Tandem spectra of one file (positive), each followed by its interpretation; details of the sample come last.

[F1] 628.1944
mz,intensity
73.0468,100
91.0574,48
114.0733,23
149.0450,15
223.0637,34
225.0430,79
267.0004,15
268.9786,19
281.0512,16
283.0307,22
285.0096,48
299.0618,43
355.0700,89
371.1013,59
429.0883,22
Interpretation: Unassigned.

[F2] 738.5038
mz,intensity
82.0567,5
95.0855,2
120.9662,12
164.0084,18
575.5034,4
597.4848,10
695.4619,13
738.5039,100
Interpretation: Ion C39H74NNaO8P+, likely [M+Na]+ of C39H74NO8P; structure open. Class: Glycerophospholipids.
Peaks: 738.5039 = precursor; 695.4619 = C37H69NaO8P+; 597.4848 = C37H66NaO4+; 575.5034 = C37H67O4+; 164.0084 = C2H8NNaO4P+; 95.0855 = C7H11+

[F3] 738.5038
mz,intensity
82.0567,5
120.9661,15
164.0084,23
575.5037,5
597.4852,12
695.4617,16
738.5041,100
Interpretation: Ion C39H74NNaO8P+, likely [M+Na]+ of C39H74NO8P; structure open. Class: Glycerophospholipids.
Peaks: 738.5041 = precursor; 695.4617 = C37H69NaO8P+; 597.4852 = C37H66NaO4+; 575.5037 = C37H67O4+; 164.0084 = C2H8NNaO4P+

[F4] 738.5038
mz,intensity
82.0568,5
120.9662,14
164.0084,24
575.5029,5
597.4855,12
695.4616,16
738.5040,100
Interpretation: Ion C39H74NNaO8P+, likely [M+Na]+ of C39H74NO8P; structure open. Class: Glycerophospholipids.
Peaks: 738.5040 = precursor; 695.4616 = C37H69NaO8P+; 575.5029 = C37H67O4+; 164.0084 = C2H8NNaO4P+

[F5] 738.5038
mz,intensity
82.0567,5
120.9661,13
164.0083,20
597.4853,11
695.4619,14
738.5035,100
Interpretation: Lipid PE 34:2 (C39H74NO8P, [M+Na]+); chains and positions are not fixed.
Peaks: 738.5035 = precursor; 695.4619 = C37H69NaO8P+; 597.4853 = C37H66NaO4+; 164.0083 = C2H8NNaO4P+

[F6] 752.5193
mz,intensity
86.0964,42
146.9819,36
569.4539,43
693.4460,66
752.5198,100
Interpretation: Ion C40H76NNaO8P+, likely [M+Na]+ of C40H76NO8P; structure open. Class: Glycerophospholipids.
Peaks: 752.5198 = precursor; 693.4460 = C37H67NaO8P+; 146.9819 = C2H5NaO4P+; 86.0964 = C5H12N+

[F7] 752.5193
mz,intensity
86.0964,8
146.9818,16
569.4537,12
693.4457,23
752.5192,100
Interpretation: Ion C40H76NNaO8P+, likely [M+Na]+ of C40H76NO8P; structure open. Class: Glycerophospholipids.
Peaks: 752.5192 = precursor; 693.4457 = C37H67NaO8P+; 146.9818 = C2H5NaO4P+; 86.0964 = C5H12N+

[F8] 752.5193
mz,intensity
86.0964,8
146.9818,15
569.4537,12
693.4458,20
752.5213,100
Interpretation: Ion C40H76NNaO8P+, likely [M+Na]+ of C40H76NO8P; structure open. Class: Glycerophospholipids.
Peaks: 752.5213 = precursor; 693.4458 = C37H67NaO8P+; 146.9818 = C2H5NaO4P+; 86.0964 = C5H12N+

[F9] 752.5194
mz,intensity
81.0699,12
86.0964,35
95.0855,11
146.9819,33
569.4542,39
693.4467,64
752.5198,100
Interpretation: Ion C40H76NNaO8P+, likely [M+Na]+ of C40H76NO8P; structure open. Class: Glycerophospholipids.
Peaks: 752.5198 = precursor; 693.4467 = C37H67NaO8P+; 146.9819 = C2H5NaO4P+; 95.0855 = C7H11+; 86.0964 = C5H12N+; 81.0699 = C6H9+

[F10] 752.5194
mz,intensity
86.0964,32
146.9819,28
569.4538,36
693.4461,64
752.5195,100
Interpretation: Ion C40H76NNaO8P+, likely [M+Na]+ of C40H76NO8P; structure open. Class: Glycerophospholipids.
Peaks: 752.5195 = precursor; 693.4461 = C37H67NaO8P+; 146.9819 = C2H5NaO4P+; 86.0964 = C5H12N+

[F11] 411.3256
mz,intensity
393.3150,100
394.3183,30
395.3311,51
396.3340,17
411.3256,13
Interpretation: The ion is C28H43O2+.
Peaks: 411.3256 = precursor; 393.3150 = C28H41O+

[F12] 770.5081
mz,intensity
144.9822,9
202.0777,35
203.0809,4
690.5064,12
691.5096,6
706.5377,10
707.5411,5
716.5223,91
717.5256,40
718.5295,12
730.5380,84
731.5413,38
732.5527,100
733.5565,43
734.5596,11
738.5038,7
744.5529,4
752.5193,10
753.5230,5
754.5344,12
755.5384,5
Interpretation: No confident match or formula.

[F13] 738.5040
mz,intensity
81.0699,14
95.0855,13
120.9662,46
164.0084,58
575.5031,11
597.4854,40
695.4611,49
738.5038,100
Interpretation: Ion C39H74NNaO8P+, likely [M+Na]+ of C39H74NO8P; structure open. Class: Glycerophospholipids.
Peaks: 738.5038 = precursor; 695.4611 = C37H69NaO8P+; 597.4854 = C37H66NaO4+; 575.5031 = C37H67O4+; 164.0084 = C2H8NNaO4P+; 95.0855 = C7H11+; 81.0699 = C6H9+

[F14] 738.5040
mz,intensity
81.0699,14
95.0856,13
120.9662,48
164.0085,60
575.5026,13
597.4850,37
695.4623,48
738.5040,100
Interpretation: Ion C39H74NNaO8P+, likely [M+Na]+ of C39H74NO8P; structure open.
Peaks: 738.5040 = precursor; 695.4623 = C37H69NaO8P+; 597.4850 = C37H66NaO4+; 164.0085 = C2H8NNaO4P+; 95.0856 = C7H11+; 81.0699 = C6H9+

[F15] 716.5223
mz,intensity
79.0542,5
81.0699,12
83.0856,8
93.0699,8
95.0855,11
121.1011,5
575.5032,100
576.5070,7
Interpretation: Fragments are those of a phosphatidylethanolamine. Mass fits PE 34:2, C39H74NO8P, as [M+H]+. Co-elutes with F12, which gives this ion as a fragment: possibly formed in the source.
Peaks: 575.5032 = C37H67O4+; 121.1011 = C9H13+; 95.0855 = C7H11+; 93.0699 = C7H9+; 83.0856 = C6H11+; 81.0699 = C6H9+; 79.0542 = C6H7+

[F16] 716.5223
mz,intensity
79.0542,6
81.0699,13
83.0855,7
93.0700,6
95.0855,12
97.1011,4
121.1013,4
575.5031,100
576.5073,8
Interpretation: [M+H]+ of PE 34:2, C39H74NO8P (rule-based lipid annotation). Possibly an in-source product of F12.
Peaks: 575.5031 = C37H67O4+; 121.1013 = C9H13+; 97.1011 = C7H13+; 95.0855 = C7H11+; 93.0700 = C7H9+; 83.0855 = C6H11+; 81.0699 = C6H9+; 79.0542 = C6H7+

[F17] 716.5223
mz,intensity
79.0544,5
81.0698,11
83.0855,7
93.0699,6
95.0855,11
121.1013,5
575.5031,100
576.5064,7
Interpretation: Lipid: PE 34:2 (C39H74NO8P, [M+H]+). May be an in-source fragment of F12.
Peaks: 575.5031 = C37H67O4+; 121.1013 = C9H13+; 95.0855 = C7H11+; 93.0699 = C7H9+; 83.0855 = C6H11+; 81.0698 = C6H9+; 79.0544 = C6H7+

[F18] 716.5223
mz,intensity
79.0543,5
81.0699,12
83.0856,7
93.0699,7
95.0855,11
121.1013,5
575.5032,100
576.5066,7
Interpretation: Level 3: PE 34:2 | C39H74NO8P | [M+H]+. May be an in-source fragment of F12.
Peaks: 575.5032 = C37H67O4+; 121.1013 = C9H13+; 95.0855 = C7H11+; 93.0699 = C7H9+; 83.0856 = C6H11+; 81.0699 = C6H9+; 79.0543 = C6H7+

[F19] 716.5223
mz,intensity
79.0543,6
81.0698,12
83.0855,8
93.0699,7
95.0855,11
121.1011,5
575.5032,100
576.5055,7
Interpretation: Lipid: PE 34:2 (C39H74NO8P, [M+H]+). Sum composition; the individual chains are not resolved.
Peaks: 575.5032 = C37H67O4+; 121.1011 = C9H13+; 95.0855 = C7H11+; 93.0699 = C7H9+; 83.0855 = C6H11+; 81.0698 = C6H9+; 79.0543 = C6H7+

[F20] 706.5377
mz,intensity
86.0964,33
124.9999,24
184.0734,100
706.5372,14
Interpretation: Ion C38H77NO8P+, likely [M+H]+ of C38H76NO8P; structure open. Class: Glycerophospholipids.
Peaks: 706.5372 = precursor; 184.0734 = C5H15NO4P+; 124.9999 = C2H6O4P+; 86.0964 = C5H12N+

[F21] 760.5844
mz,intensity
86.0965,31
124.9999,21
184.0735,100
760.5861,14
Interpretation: PC 34:1, C42H82NO8P, [M+H]+; phosphatidylcholine by its class-specific fragments.
Peaks: 760.5861 = precursor; 184.0735 = C5H15NO4P+; 124.9999 = C2H6O4P+; 86.0965 = C5H12N+

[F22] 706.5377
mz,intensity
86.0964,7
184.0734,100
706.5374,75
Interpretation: Ion C38H77NO8P+, likely [M+H]+ of C38H76NO8P; structure open. Class: Glycerophospholipids.
Peaks: 706.5374 = precursor; 184.0734 = C5H15NO4P+; 86.0964 = C5H12N+
